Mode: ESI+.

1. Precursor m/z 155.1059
> 69.0697=100 C5H9+
> 111.1164=91 C8H15+
> 97.1008=81 C7H13+
> 125.0021=65
> 134.0113=62
> 139.1113=54
> 97.0644=44 C6H9O+
> 84.9594=40
> 43.0177=38 C2H3O+
> 113.9632=36
Annotation: C9H15O2+; most likely C9H14O2 as [M+H]+. No structure assigned. RT = 440 s

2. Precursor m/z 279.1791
> 87.0437=100 C4H7O2+
> 59.0490=96 C3H7O+
> 149.0229=88
> 101.0593=29 C5H9O2+
> 57.0697=23 C4H9+
> 117.0906=10 C6H13O2+
> 73.0282=9 C3H5O2+
> 57.0333=8 C3H5O+
> 60.0443=5
> 150.0260=4
Annotation: Composition C13H27O6+; not identified further. RT = 440 s

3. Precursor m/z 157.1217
> 111.1164=100 C8H15+
> 69.0697=100 C5H9+
> 97.1008=88 C7H13+
> 139.1113=59 C9H15O+
> 125.0020=59
> 97.0644=57 C6H9O+
> 134.0113=43
> 157.1218=40 C9H17O2+ precursor
> 139.0749=35
> 106.9916=33
Annotation: C9H17O2+; most likely C9H16O2 as [M+H]+. No structure assigned. RT = 441 s

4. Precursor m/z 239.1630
> 89.0594=100
> 195.1221=56
> 73.0282=55 C3H5O2+
> 133.0855=49
> 59.0490=16 C3H7O+
> 221.1532=11 C14H21O2+
> 87.0437=10 C4H7O2+
> 57.0697=9 C4H9+
> 177.1118=8
> 221.1167=8
Annotation: C14H23O3+; most likely C14H22O3 as [M+H]+. No structure assigned. RT = 442 s

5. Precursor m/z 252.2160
> 59.0490=100 C3H7O+
> 73.0645=68 C4H9O+
> 131.1062=17 C7H15O2+
> 117.0905=12 C6H13O2+
> 101.0593=11 C5H9O2+
> 181.9322=11
> 73.0282=10 C3H5O2+
> 57.0333=9 C3H5O+
> 235.1683=8
> 177.9737=8
Annotation: C12H30NO4+; most likely C12H26O4 as [M+NH4]+. No structure assigned. Class: Organooxygen compounds. RT = 442 s

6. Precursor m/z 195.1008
> 89.0594=100
> 45.0334=76 C2H5O+
> 46.0650=25
> 133.0855=24
> 73.0282=7 C3H5O2+
> 59.0490=6 C3H7O+
> 107.0699=5 C4H11O3+
> 139.1113=5 C9H15O+
> 151.0959=5
> 167.0553=5
Annotation: Composition C11H15O3+; not identified further. RT = 443 s

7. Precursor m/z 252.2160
> 59.0489=100 C3H7O+
> 73.0645=69 C4H9O+
> 131.1062=22 C7H15O2+
> 117.0905=15 C6H13O2+
> 101.0593=14 C5H9O2+
> 181.9322=12
> 73.0282=12 C3H5O2+
> 235.1686=10
> 57.0333=9 C3H5O+
> 217.1581=7
Annotation: C12H30NO4+; most likely C12H26O4 as [M+NH4]+. No structure assigned. RT = 443 s

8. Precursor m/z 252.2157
> 59.0490=100 C3H7O+
> 73.0645=68 C4H9O+
> 131.1062=20 C7H15O2+
> 117.0906=12 C6H13O2+
> 101.0593=12 C5H9O2+
> 181.9323=12
> 57.0333=11 C3H5O+
> 73.0282=10 C3H5O2+
> 235.1684=8
> 177.9737=8
Annotation: C12H30NO4+; most likely C12H26O4 as [M+NH4]+. No structure assigned. RT = 444 s

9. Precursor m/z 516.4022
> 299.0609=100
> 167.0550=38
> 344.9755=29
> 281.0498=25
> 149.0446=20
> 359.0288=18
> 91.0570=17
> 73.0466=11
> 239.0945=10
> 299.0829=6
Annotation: Unknown. RT = 444 s

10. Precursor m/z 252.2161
> 59.0490=100 C3H7O+
> 73.0646=76 C4H9O+
> 131.1063=22 C7H15O2+
> 117.0907=14 C6H13O2+
> 181.9324=13
> 101.0594=12 C5H9O2+
> 57.0333=10 C3H5O+
> 73.0282=9 C3H5O2+
> 235.1689=9
> 177.9737=8
Annotation: C12H30NO4+; most likely C12H26O4 as [M+NH4]+. No structure assigned. Class: Organooxygen compounds. RT = 445 s

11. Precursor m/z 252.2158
> 59.0490=100 C3H7O+
> 73.0645=58 C4H9O+
> 131.1062=17 C7H15O2+
> 117.0906=15 C6H13O2+
> 101.0593=14 C5H9O2+
> 181.9324=14
> 73.0282=10 C3H5O2+
> 235.1687=10
> 57.0333=10 C3H5O+
> 177.9737=8
Annotation: C12H30NO4+; most likely C12H26O4 as [M+NH4]+. No structure assigned. Class: Organooxygen compounds. RT = 445 s

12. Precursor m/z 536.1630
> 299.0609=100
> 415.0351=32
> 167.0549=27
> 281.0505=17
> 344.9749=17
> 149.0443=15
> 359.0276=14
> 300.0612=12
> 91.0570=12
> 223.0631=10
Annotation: Not annotated. RT = 448 s

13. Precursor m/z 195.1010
> 89.0594=100
> 45.0334=75 C2H5O+
> 133.0855=27
> 46.0650=22
> 73.0282=8 C3H5O2+
> 59.0490=7 C3H7O+
> 167.0552=6
> 107.0699=6 C4H11O3+
> 139.1113=6 C9H15O+
> 151.0960=5
Annotation: Composition C11H15O3+; not identified further. RT = 449 s

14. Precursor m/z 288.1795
> 242.1744=100 C13H24NO3+
> 144.0651=50 C6H10NO3+
> 57.0697=40 C4H9+
> 73.0282=36 C3H5O2+
> 111.1164=33 C8H15+
> 162.0757=26 C6H12NO4+
> 69.0696=20 C5H9+
> 143.1060=18 C8H15O2+
> 71.0854=16 C5H11+
> 170.1533=15 C10H20NO+
Annotation: C14H26NO5+; most likely C14H25NO5 as [M+H]+. No structure assigned. RT = 449 s

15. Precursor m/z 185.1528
> 69.0697=100 C5H9+
> 117.9793=98
> 97.1008=62 C7H13+
> 83.0852=51 C6H11+
> 55.0540=47 C4H7+
> 57.0697=28 C4H9+
> 111.1164=27 C8H15+
> 161.9689=25
> 71.0489=24 C4H7O+
> 71.0853=20 C5H11+
Annotation: C11H21O2+; most likely C11H20O2 as [M+H]+. No structure assigned. RT = 450 s

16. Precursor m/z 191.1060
> 73.0282=100 C3H5O2+
> 59.0490=60 C3H7O+
> 144.0651=57
> 162.9558=24
> 118.9661=23
> 135.1165=17 C10H15+
> 146.9961=17
> 191.1060=15 C12H15O2+ precursor
> 117.9582=14
> 145.9530=13
Annotation: Composition C12H15O2+; not identified further. RT = 450 s

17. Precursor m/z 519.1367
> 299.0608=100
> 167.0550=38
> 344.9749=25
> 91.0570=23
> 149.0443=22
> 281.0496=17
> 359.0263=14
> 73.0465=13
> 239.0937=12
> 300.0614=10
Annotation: Unassigned. RT = 450 s

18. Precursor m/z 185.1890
> 69.0697=100 C5H9+
> 117.9793=97
> 97.1008=65 C7H13+
> 83.0853=56 C6H11+
> 55.0541=47 C4H7+
> 57.0697=32 C4H9+
> 71.0489=29 C4H7O+
> 111.1165=28 C8H15+
> 161.9688=23
> 71.0854=17 C5H11+
Annotation: C12H25O+; most likely C12H24O as [M+H]+. No structure assigned. RT = 450 s

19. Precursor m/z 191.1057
> 73.0282=100 C3H5O2+
> 59.0490=61 C3H7O+
> 144.0652=56
> 162.9558=25
> 118.9661=24
> 135.1165=18 C10H15+
> 191.1062=16 C12H15O2+ precursor
> 117.9583=15
> 145.9532=15
> 146.9962=15
Annotation: Composition C12H15O2+; not identified further. RT = 451 s

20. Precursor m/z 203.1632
> 73.0282=100 C3H5O2+
> 129.0906=36 C7H13O2+
> 57.0697=24 C4H9+
> 147.1163=21
> 131.9500=19
> 158.0807=19
> 162.9557=14
> 87.0801=13 C5H11O+
> 119.0851=12 C9H11+
> 149.9604=12
Annotation: C11H23O3+; most likely C11H22O3 as [M+H]+. No structure assigned. RT = 451 s

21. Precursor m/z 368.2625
> 101.0593=100 C5H9O2+
> 87.0438=23 C4H7O2+
> 59.0490=23 C3H7O+
> 73.0282=14 C3H5O2+
> 117.0906=5 C6H13O2+
> 57.0697=4 C4H9+
> 102.0626=3
> 57.0334=2
Annotation: C17H38NO7+; most likely C17H34O7 as [M+NH4]+. No structure assigned. RT = 451 s

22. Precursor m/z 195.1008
> 89.0594=100
> 45.0334=77 C2H5O+
> 133.0855=25
> 46.0650=23
> 59.0489=7 C3H7O+
> 73.0282=7 C3H5O2+
> 167.0552=6
> 135.1164=5
> 151.0961=5
> 107.0698=5 C4H11O3+
Annotation: Composition C11H15O3+; not identified further. RT = 451 s

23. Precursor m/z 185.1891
> 69.0696=100 C5H9+
> 117.9793=75
> 97.1008=66 C7H13+
> 83.0852=52 C6H11+
> 55.0540=45 C4H7+
> 57.0697=33 C4H9+
> 111.1164=28 C8H15+
> 161.9688=24
> 71.0489=24 C4H7O+
> 71.0853=18 C5H11+
Annotation: C12H25O+; most likely C12H24O as [M+H]+. No structure assigned. RT = 452 s

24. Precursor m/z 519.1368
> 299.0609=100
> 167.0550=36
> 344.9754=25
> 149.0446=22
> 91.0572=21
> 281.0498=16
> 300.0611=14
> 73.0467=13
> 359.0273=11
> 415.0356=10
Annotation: No annotation. RT = 453 s

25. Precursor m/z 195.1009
> 89.0594=100
> 45.0334=75 C2H5O+
> 46.0650=24
> 133.0855=24
> 73.0282=7 C3H5O2+
> 59.0490=6 C3H7O+
> 107.0699=5 C4H11O3+
> 135.1165=5
> 139.1113=5 C9H15O+
> 167.0553=5
Annotation: Composition C11H15O3+; not identified further. RT = 453 s

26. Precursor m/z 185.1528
> 69.0697=100 C5H9+
> 117.9793=80
> 97.1008=65 C7H13+
> 83.0853=49 C6H11+
> 55.0541=47 C4H7+
> 57.0697=31 C4H9+
> 111.1165=26 C8H15+
> 71.0490=24 C4H7O+
> 71.0854=19 C5H11+
> 185.1530=18 C11H21O2+ precursor
Annotation: C11H21O2+; most likely C11H20O2 as [M+H]+. No structure assigned. RT = 453 s

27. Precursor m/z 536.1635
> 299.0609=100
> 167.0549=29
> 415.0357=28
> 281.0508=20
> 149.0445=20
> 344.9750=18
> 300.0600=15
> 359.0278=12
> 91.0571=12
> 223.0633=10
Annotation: No confident match or formula. RT = 454 s

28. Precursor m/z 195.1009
> 89.0594=100
> 45.0334=74 C2H5O+
> 133.0855=27
> 46.0650=24
> 59.0490=8 C3H7O+
> 73.0282=7 C3H5O2+
> 107.0699=6 C4H11O3+
> 167.0552=6
> 139.1114=5 C9H15O+
> 135.1165=5
Annotation: Composition C11H15O3+; not identified further. RT = 454 s

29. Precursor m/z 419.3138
> 149.0229=100 C8H5O3+
> 71.0853=90 C5H11+
> 85.1009=48 C6H13+
> 57.0697=47 C4H9+
> 150.0263=13
> 72.0887=5
> 86.1042=5
> 167.0334=4
> 59.0490=4
> 58.0731=3
Annotation: The ion is best explained as C26H43O4+. RT = 454 s

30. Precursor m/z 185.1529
> 69.0697=100 C5H9+
> 117.9793=77
> 97.1008=64 C7H13+
> 83.0853=50 C6H11+
> 55.0541=43 C4H7+
> 57.0697=36 C4H9+
> 111.1165=28 C8H15+
> 71.0489=25 C4H7O+
> 161.9688=21
> 71.0853=20 C5H11+
Annotation: C11H21O2+; most likely C11H20O2 as [M+H]+. No structure assigned. RT = 454 s

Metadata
Species: Archangium primigenium
Mass spectrometer: Orbitrap Fusion
Sample metadata: method: Orbitrap Fusion
Project: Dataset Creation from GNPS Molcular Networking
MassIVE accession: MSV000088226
